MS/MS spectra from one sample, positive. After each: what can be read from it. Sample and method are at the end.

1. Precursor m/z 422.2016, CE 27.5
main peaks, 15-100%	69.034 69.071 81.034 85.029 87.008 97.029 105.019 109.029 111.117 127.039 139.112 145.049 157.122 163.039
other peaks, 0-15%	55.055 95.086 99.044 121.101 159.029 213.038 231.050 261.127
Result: C18H32NO10+; most likely C18H28O10 as [M+NH4]+. No structure assigned.
Assigned peaks: 55.055: C4H7+; 69.034: C4H5O+; 69.071: C5H9+; 81.034: C5H5O+; 85.029: C4H5O2+; 87.008: C3H3O3+; 95.086: C7H11+; 97.029: C5H5O2+; 99.044: C5H7O2+; 105.019: C3H5O4+; 109.029: C6H5O2+; 111.117: C8H15+; 121.101: C9H13+; 127.039: C6H7O3+; 139.112: C9H15O+; 145.049: C6H9O4+; 157.122: C9H17O2+; 159.029: C6H7O5+; 163.039: C9H7O3+; 231.050: C9H11O7+

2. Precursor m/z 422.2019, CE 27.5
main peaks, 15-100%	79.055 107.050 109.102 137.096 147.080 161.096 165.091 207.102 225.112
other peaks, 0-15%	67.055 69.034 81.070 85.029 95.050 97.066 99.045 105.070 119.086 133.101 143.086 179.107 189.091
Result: C18H32NO10+; most likely C18H28O10 as [M+NH4]+. No structure assigned.
Chance of each structure for C18H28O10 [M+NH4]+: 0.06 CC(=CC=CCC(C)C(O)CC(=O)O)C(=O)OC1OC(CO)C(O)C(O)C1O; 0.04 CC(=CC=CCC(C)C(CC(=O)O)OC1OC(CO)C(O)C(O)C1O)C(=O)O; 0.90 none of these
Assigned peaks: 67.055: C5H7+; 69.034: C4H5O+; 79.055: C6H7+; 81.070: C6H9+; 85.029: C4H5O2+; 95.050: C6H7O+; 97.066: C6H9O+; 99.045: C5H7O2+; 105.070: C8H9+; 107.050: C7H7O+; 109.102: C8H13+; 119.086: C9H11+; 133.101: C10H13+; 137.096: C9H13O+; 143.086: C11H11+; 147.080: C10H11O+; 161.096: C11H13O+; 165.091: C10H13O2+; 179.107: C11H15O2+; 189.091: C12H13O2+; 207.102: C12H15O3+; 225.112: C12H17O4+

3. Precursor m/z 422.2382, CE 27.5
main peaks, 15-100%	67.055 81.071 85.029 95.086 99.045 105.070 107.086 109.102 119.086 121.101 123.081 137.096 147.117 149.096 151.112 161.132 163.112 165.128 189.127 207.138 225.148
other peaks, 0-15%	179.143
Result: C19H36NO9+; most likely C19H32O9 as [M+NH4]+. No structure assigned.
Assigned peaks: 67.055: C5H7+; 81.071: C6H9+; 85.029: C4H5O2+; 95.086: C7H11+; 99.045: C5H7O2+; 105.070: C8H9+; 107.086: C8H11+; 109.102: C8H13+; 119.086: C9H11+; 121.101: C9H13+; 123.081: C8H11O+; 137.096: C9H13O+; 147.117: C11H15+; 149.096: C10H13O+; 151.112: C10H15O+; 161.132: C12H17+; 163.112: C11H15O+; 165.128: C11H17O+; 179.143: C12H19O+; 207.138: C13H19O2+; 225.148: C13H21O3+

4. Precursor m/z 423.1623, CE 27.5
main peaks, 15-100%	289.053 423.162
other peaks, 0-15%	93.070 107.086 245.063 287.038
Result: C19H28NaO9+; most likely C19H28O9 as [M+Na]+. No structure assigned. Likely class: Prenol lipids.
Assigned peaks: 93.070: C7H9+; 107.086: C8H11+; 245.063: C8H14NaO7+; 289.053: C9H14NaO9+; 423.162: precursor

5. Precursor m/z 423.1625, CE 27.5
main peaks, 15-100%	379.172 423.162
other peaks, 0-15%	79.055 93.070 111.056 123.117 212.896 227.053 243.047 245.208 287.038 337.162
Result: C19H28NaO9+; most likely C19H28O9 as [M+Na]+. No structure assigned.
Chance of each structure for C19H28O9 [M+Na]+: 0.12 CC1(C)C2CC=C(COC3OC(COC(=O)CC(=O)O)C(O)C(O)C3O)C1C2 (in silico); 0.88 none of these
Assigned peaks: 79.055: C6H7+; 93.070: C7H9+; 123.117: C9H15+; 227.053: C8H12NaO6+; 243.047: C8H12NaO7+; 287.038: C9H12NaO9+; 337.162: C16H26NaO6+ loss of C3H2O3; 379.172: C18H28NaO7+ loss of CO2; 423.162: precursor

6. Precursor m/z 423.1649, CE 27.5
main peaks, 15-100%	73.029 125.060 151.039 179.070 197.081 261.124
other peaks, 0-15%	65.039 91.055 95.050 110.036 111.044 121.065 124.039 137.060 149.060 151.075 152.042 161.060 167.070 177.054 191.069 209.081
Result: The ion is C21H27O9+.
Assigned peaks: 73.029: C3H5O2+; 111.044: C6H7O2+; 125.060: C7H9O2+; 149.060: C9H9O2+; 151.039: C8H7O3+; 151.075: C9H11O2+; 167.070: C9H11O3+; 179.070: C10H11O3+; 197.081: C10H13O4+; 209.081: C11H13O4+

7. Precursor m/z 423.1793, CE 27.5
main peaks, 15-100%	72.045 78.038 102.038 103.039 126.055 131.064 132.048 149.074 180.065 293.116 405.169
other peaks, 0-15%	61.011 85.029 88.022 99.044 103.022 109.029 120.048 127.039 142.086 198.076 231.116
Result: C17H31N2O8S+; most likely C17H30N2O8S as [M+H]+. No structure assigned.
Chance of each structure for C17H30N2O8S [M+H]+: 0.11 CC(C)(CO)C(O)C(=O)NCCC(=O)NCCSC(=O)CC(O)CCC(=O)O; 0.05 CC(O)(CC(=O)O)CC(=O)SCCNC(=O)CCNC(=O)C(O)C(C)(C)CO (in silico); 0.84 none of these
Assigned peaks: 61.011: C2H5S+; 72.045: C3H6NO+; 78.038: C2H8NS+; 85.029: C4H5O2+; 88.022: C3H6NS+; 99.044: C5H7O2+; 102.038: C4H8NS+; 103.022: C4H7OS+; 103.039: C4H7O3+; 109.029: C6H5O2+; 120.048: C4H10NOS+; 126.055: C6H8NO2+; 127.039: C6H7O3+; 131.064: C5H11N2S+; 132.048: C5H10NOS+; 142.086: C7H12NO2+; 149.074: C5H13N2OS+; 180.065: C9H10NO3+; 198.076: C9H12NO4+; 231.116: C10H19N2O2S+; 293.116: C11H21N2O5S+; 405.169: C17H29N2O7S+ loss of H2O

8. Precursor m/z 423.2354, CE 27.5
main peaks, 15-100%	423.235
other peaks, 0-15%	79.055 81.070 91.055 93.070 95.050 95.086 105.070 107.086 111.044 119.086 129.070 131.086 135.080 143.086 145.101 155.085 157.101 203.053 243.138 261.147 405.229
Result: C21H36NaO7+; most likely C21H36O7 as [M+Na]+. No structure assigned.
Assigned peaks: 79.055: C6H7+; 81.070: C6H9+; 91.055: C7H7+; 93.070: C7H9+; 95.050: C6H7O+; 95.086: C7H11+; 105.070: C8H9+; 107.086: C8H11+; 111.044: C6H7O2+; 119.086: C9H11+; 129.070: C10H9+; 131.086: C10H11+; 135.080: C9H11O+; 143.086: C11H11+; 145.101: C11H13+; 155.085: C12H11+; 157.101: C12H13+; 203.053: C6H12NaO6+; 261.147: C14H22NaO3+; 423.235: precursor

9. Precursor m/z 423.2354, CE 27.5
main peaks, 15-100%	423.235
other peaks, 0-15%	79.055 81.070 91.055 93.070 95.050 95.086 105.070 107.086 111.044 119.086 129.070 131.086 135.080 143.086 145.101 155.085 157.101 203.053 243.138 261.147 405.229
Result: C21H36NaO7+; most likely C21H36O7 as [M+Na]+. No structure assigned.
Assigned peaks: 79.055: C6H7+; 81.070: C6H9+; 91.055: C7H7+; 93.070: C7H9+; 95.050: C6H7O+; 95.086: C7H11+; 105.070: C8H9+; 107.086: C8H11+; 111.044: C6H7O2+; 119.086: C9H11+; 129.070: C10H9+; 131.086: C10H11+; 135.080: C9H11O+; 143.086: C11H11+; 145.101: C11H13+; 155.085: C12H11+; 157.101: C12H13+; 203.053: C6H12NaO6+; 261.147: C14H22NaO3+; 423.235: precursor

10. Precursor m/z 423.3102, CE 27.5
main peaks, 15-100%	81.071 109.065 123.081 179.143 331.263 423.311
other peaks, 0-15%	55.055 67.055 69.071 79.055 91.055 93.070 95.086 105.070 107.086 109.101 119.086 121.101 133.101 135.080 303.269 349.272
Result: C25H43O5+; most likely C25H42O5 as [M+H]+. No structure assigned.
Chance of each structure for C25H42O5 [M+H]+: 0.16 CCCCCc1oc(C=CCCCCCCCCC(=O)OCC(O)CO)c(C)c1C (in silico); 0.84 none of these
Assigned peaks: 55.055: C4H7+; 67.055: C5H7+; 69.071: C5H9+; 79.055: C6H7+; 81.071: C6H9+; 91.055: C7H7+; 93.070: C7H9+; 95.086: C7H11+; 105.070: C8H9+; 107.086: C8H11+; 109.065: C7H9O+; 109.101: C8H13+; 119.086: C9H11+; 121.101: C9H13+; 123.081: C8H11O+; 133.101: C10H13+; 135.080: C9H11O+; 179.143: C12H19O+; 303.269: C21H35O+; 331.263: C22H35O2+ loss of C3H8O3; 423.311: precursor

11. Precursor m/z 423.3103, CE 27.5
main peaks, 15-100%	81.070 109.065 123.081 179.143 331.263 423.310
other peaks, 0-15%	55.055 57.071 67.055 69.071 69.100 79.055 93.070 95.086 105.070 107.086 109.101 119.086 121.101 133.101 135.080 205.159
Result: C25H43O5+; most likely C25H42O5 as [M+H]+. No structure assigned.
Chance of each structure for C25H42O5 [M+H]+: 0.16 CCCCCc1oc(C=CCCCCCCCCC(=O)OCC(O)CO)c(C)c1C (in silico); 0.84 none of these
Assigned peaks: 55.055: C4H7+; 57.071: C4H9+; 67.055: C5H7+; 69.071: C5H9+; 79.055: C6H7+; 81.070: C6H9+; 93.070: C7H9+; 95.086: C7H11+; 105.070: C8H9+; 107.086: C8H11+; 109.065: C7H9O+; 109.101: C8H13+; 119.086: C9H11+; 121.101: C9H13+; 123.081: C8H11O+; 133.101: C10H13+; 135.080: C9H11O+; 179.143: C12H19O+; 205.159: C14H21O+; 331.263: C22H35O2+ loss of C3H8O3; 423.310: precursor

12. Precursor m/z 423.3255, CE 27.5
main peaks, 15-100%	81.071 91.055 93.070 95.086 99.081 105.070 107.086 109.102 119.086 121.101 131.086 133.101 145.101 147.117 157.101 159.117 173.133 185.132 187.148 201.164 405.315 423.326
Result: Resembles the [M+H-H2O]+ spectrum of enoxolone (CC1(C(=O)O)CCC2(C)CCC3(C)C(=CC(=O)C4C5(C)CCC(O)C(C)(C)C5CCC43C)C2C1, m/z 453.3363); the precursor differs by -CH2O. Ion formula C29H43O2+. The link is tentative.
Assigned peaks: 81.071: C6H9+; 91.055: C7H7+; 93.070: C7H9+; 95.086: C7H11+; 105.070: C8H9+; 107.086: C8H11+; 109.102: C8H13+; 119.086: C9H11+; 121.101: C9H13+; 131.086: C10H11+; 133.101: C10H13+; 145.101: C11H13+; 147.117: C11H15+; 157.101: C12H13+; 159.117: C12H15+; 173.133: C13H17+; 185.132: C14H17+; 187.148: C14H19+; 201.164: C15H21+; 405.315: C29H41O+ loss of H2O; 423.326: precursor

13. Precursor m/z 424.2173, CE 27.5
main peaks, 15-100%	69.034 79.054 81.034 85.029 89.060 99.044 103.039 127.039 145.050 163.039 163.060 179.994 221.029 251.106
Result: C18H34NO10+; most likely C18H30O10 as [M+NH4]+. No structure assigned. Likely class: Saccharolipids.
Chance of each structure for C18H30O10 [M+NH4]+: 0.16 CCC=CCCOC1OC(COC(=O)CC(C)(O)CC(=O)O)C(O)C(O)C1O (in silico); 0.84 none of these
Assigned peaks: 69.034: C4H5O+; 79.054: C6H7+; 81.034: C5H5O+; 85.029: C4H5O2+; 89.060: C4H9O2+; 99.044: C5H7O2+; 103.039: C4H7O3+; 127.039: C6H7O3+; 145.050: C6H9O4+; 163.039: C9H7O3+; 163.060: C6H11O5+; 221.029: C7H9O8+

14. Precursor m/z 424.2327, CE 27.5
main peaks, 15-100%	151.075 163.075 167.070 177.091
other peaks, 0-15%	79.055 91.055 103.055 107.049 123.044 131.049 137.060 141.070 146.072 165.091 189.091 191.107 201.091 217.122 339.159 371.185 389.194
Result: C22H34NO7+; most likely C22H30O7 as [M+NH4]+. No structure assigned.
Assigned peaks: 103.055: C8H7+; 107.049: C7H7O+; 131.049: C9H7O+; 137.060: C8H9O2+; 151.075: C9H11O2+; 163.075: C10H11O2+; 165.091: C10H13O2+; 167.070: C9H11O3+; 177.091: C11H13O2+; 339.159: C21H23O4+ loss of CH11NO3; 371.185: C22H27O5+ loss of 2 H2O + NH3

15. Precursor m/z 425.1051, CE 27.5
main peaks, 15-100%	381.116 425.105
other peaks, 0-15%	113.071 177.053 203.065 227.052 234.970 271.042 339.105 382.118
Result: C17H22NaO11+; most likely C17H22O11 as [M+Na]+. No structure assigned.
Chance of each structure for C17H22O11 [M+Na]+: 0.11 O=C(O)CC(=O)OCC1OC(Oc2ccc(CCO)cc2O)C(O)C(O)C1O (in silico); 0.03 O=C(O)CC(=O)OCC1OC(Oc2cc(CCO)ccc2O)C(O)C(O)C1O (in silico); 0.86 none of these
Assigned peaks: 177.053: C8H10NaO3+; 227.052: C8H12NaO6+; 234.970: C4H4NaO10+; 271.042: C9H12NaO8+; 339.105: C14H20NaO8+ loss of C3H2O3; 381.116: C16H22NaO9+ loss of CO2; 425.105: precursor

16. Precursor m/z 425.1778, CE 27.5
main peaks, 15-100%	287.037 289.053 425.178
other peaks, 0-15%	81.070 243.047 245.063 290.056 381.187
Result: C19H30NaO9+; most likely C19H30O9 as [M+Na]+. No structure assigned.
Chance of each structure for C19H30O9 [M+Na]+: 0.49 C=CC(C)(CCC=C(C)C)OC1OC(COC(=O)CC(=O)O)C(O)C(O)C1O; 0.18 CC(C)=CCCC(C)=CCOC1OC(COC(=O)CC(=O)O)C(O)C(O)C1O; 0.33 none of these
Assigned peaks: 243.047: C8H12NaO7+; 245.063: C8H14NaO7+; 287.037: C9H12NaO9+; 289.053: C9H14NaO9+; 425.178: precursor

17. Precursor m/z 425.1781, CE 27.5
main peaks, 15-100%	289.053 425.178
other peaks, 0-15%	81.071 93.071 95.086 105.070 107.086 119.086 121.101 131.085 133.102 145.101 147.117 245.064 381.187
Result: C19H30NaO9+; most likely C19H30O9 as [M+Na]+. No structure assigned.
Chance of each structure for C19H30O9 [M+Na]+: 0.25 C=CC(C)(CCC=C(C)C)OC1OC(COC(=O)CC(=O)O)C(O)C(O)C1O; 0.10 CC(C)=CCCC(C)=CCOC1OC(COC(=O)CC(=O)O)C(O)C(O)C1O; 0.65 none of these
Assigned peaks: 81.071: C6H9+; 93.071: C7H9+; 95.086: C7H11+; 107.086: C8H11+; 119.086: C9H11+; 147.117: C11H15+; 245.064: C8H14NaO7+; 289.053: C9H14NaO9+; 425.178: precursor

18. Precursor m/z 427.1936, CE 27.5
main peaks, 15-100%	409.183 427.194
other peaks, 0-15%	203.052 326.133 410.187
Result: C19H32NaO9+; most likely C19H32O9 as [M+Na]+. No structure assigned.
Assigned peaks: 203.052: C6H12NaO6+; 409.183: C19H30NaO8+ loss of H2O; 427.194: precursor

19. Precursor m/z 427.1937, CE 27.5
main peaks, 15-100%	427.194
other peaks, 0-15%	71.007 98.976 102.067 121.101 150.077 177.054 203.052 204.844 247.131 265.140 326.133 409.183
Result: C19H32NaO9+; most likely C19H32O9 as [M+Na]+. No structure assigned.
Assigned peaks: 121.101: C9H13+; 177.054: C10H9O3+; 203.052: C6H12NaO6+; 247.131: C13H20NaO3+; 409.183: C19H30NaO8+ loss of H2O; 427.194: precursor

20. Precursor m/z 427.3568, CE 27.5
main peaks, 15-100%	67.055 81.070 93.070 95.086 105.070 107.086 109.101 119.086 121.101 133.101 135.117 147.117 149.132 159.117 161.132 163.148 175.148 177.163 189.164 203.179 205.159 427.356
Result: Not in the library, but it fragments like Allobetulin (CC1(C)CCC23CCC4(C)C(CCC5C6(C)CCC(O)C(C)(C)C6CCC54C)C2C1OC3) offset by -16.0313 = -CH4. So [M+H]+ of C29H46O2. Treat the relationship as a lead only.
Assigned peaks: 67.055: C5H7+; 81.070: C6H9+; 93.070: C7H9+; 95.086: C7H11+; 105.070: C8H9+; 107.086: C8H11+; 109.101: C8H13+; 119.086: C9H11+; 121.101: C9H13+; 133.101: C10H13+; 135.117: C10H15+; 147.117: C11H15+; 149.132: C11H17+; 159.117: C12H15+; 161.132: C12H17+; 163.148: C12H19+; 175.148: C13H19+; 177.163: C13H21+; 189.164: C14H21+; 203.179: C15H23+; 205.159: C14H21O+; 427.356: precursor

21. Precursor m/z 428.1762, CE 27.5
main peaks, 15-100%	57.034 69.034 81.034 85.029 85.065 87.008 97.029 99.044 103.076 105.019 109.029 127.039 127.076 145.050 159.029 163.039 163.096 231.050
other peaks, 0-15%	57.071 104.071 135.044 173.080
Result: C16H30NO12+; most likely C16H26O12 as [M+NH4]+. No structure assigned.
Assigned peaks: 57.034: C3H5O+; 57.071: C4H9+; 69.034: C4H5O+; 81.034: C5H5O+; 85.029: C4H5O2+; 85.065: C5H9O+; 87.008: C3H3O3+; 97.029: C5H5O2+; 99.044: C5H7O2+; 103.076: C5H11O2+; 105.019: C3H5O4+; 109.029: C6H5O2+; 127.039: C6H7O3+; 127.076: C7H11O2+; 135.044: C8H7O2+; 145.050: C6H9O4+; 159.029: C6H7O5+; 163.039: C9H7O3+; 163.096: C7H15O4+; 173.080: C8H13O4+; 231.050: C9H11O7+

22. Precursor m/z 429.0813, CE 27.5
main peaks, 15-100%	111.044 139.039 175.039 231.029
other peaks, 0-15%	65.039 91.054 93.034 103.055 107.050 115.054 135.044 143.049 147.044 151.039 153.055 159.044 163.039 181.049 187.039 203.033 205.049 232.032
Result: The ion is C21H17O10+.
Assigned peaks: 65.039: C5H5+; 91.054: C7H7+; 93.034: C6H5O+; 103.055: C8H7+; 107.050: C7H7O+; 111.044: C6H7O2+; 135.044: C8H7O2+; 139.039: C7H7O3+; 143.049: C10H7O+; 147.044: C9H7O2+; 151.039: C8H7O3+; 153.055: C8H9O3+; 159.044: C10H7O2+; 163.039: C9H7O3+; 175.039: C10H7O3+; 181.049: C9H9O4+; 187.039: C11H7O3+; 205.049: C11H9O4+; 231.029: C12H7O5+

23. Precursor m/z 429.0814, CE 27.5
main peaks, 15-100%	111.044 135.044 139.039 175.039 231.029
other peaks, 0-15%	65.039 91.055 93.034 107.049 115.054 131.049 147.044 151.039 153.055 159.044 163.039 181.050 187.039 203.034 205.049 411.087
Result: The ion is C21H17O10+.
Assigned peaks: 65.039: C5H5+; 91.055: C7H7+; 93.034: C6H5O+; 107.049: C7H7O+; 111.044: C6H7O2+; 115.054: C9H7+; 135.044: C8H7O2+; 139.039: C7H7O3+; 147.044: C9H7O2+; 151.039: C8H7O3+; 153.055: C8H9O3+; 159.044: C10H7O2+; 175.039: C10H7O3+; 181.050: C9H9O4+; 187.039: C11H7O3+; 205.049: C11H9O4+; 231.029: C12H7O5+

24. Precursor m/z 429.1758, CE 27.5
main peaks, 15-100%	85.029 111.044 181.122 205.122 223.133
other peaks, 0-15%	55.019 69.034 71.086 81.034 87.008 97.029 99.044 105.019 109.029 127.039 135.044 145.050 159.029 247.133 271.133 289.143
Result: C20H29O10+; most likely C20H28O10 as [M+H]+. No structure assigned.
Chance of each structure for C20H28O10 [M+H]+: 0.19 CCCCCc1cc(O)cc(OC2OC(COC(=O)CC(=O)O)C(O)C(O)C2O)c1 (in silico); 0.81 none of these
Assigned peaks: 69.034: C4H5O+; 71.086: C5H11+; 81.034: C5H5O+; 85.029: C4H5O2+; 87.008: C3H3O3+; 97.029: C5H5O2+; 105.019: C3H5O4+; 109.029: C6H5O2+; 111.044: C6H7O2+; 127.039: C6H7O3+; 135.044: C8H7O2+; 145.050: C6H9O4+; 159.029: C6H7O5+; 181.122: C11H17O2+; 205.122: C13H17O2+; 223.133: C13H19O3+; 247.133: C15H19O3+; 271.133: C17H19O3+; 289.143: C17H21O4+

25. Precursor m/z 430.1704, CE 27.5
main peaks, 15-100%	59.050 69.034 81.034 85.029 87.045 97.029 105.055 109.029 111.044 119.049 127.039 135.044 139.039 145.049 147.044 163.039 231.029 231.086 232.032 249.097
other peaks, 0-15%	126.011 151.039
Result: C19H28NO10+; most likely C19H24O10 as [M+NH4]+. No structure assigned.
Assigned peaks: 59.050: C3H7O+; 69.034: C4H5O+; 81.034: C5H5O+; 85.029: C4H5O2+; 87.045: C4H7O2+; 97.029: C5H5O2+; 105.055: C4H9O3+; 109.029: C6H5O2+; 111.044: C6H7O2+; 119.049: C8H7O+; 127.039: C6H7O3+; 135.044: C8H7O2+; 139.039: C7H7O3+; 145.049: C6H9O4+; 147.044: C9H7O2+; 151.039: C8H7O3+; 163.039: C9H7O3+; 231.029: C12H7O5+; 249.097: C10H17O7+
